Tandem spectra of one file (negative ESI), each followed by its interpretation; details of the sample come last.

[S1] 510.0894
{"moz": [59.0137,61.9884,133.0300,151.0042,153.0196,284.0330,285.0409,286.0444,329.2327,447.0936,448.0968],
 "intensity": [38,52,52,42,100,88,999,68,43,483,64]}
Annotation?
Unassigned. Energy setting: 27.5.

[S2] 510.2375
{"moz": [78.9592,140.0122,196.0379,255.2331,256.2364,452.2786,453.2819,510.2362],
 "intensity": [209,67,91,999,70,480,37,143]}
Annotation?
No annotation. Energy setting: 27.5.

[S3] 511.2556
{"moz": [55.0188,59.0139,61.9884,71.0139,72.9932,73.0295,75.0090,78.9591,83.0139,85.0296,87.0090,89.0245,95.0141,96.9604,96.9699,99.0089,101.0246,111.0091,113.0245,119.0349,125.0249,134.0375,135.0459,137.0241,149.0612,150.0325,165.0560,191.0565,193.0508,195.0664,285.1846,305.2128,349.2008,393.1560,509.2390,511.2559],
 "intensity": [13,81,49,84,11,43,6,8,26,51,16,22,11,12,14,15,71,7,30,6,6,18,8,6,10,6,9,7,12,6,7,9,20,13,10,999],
 "label": ["C3H3O-","C2H3O2-","","C3H3O2-","C2HO3-","C3H5O2-","C2H3O3-","","C4H3O2-","C4H5O2-","C3H3O3-","C3H5O3-","C5H3O2-","","","C4H3O3-","C4H5O3-","C5H3O3-","C5H5O3-","C4H7O4-","C6H5O3-","C8H6O2-•","C8H7O2-","C7H5O3-","C9H9O2-","","C9H9O3-","C7H11O6-","C10H9O4-","C10H11O4-","","C19H29O3-","","C20H25O8-","","precursor"]}
Identity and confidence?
Ion formula C26H39O10-; adduct and structure open. Energy setting: 27.5.

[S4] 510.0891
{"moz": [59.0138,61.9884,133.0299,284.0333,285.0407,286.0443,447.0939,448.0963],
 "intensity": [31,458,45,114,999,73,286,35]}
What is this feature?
Unknown. Energy setting: 27.5.

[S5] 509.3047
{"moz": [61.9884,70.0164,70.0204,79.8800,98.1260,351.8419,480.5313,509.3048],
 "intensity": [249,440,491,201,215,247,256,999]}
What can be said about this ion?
Not annotated. Energy setting: 27.5.

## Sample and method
Study organism: Platycodon grandiflorus
MS platform: Q Exactive
Data set: Reference metabolome of Platycodon grandiflorus, several tissues, redundant spectra removed
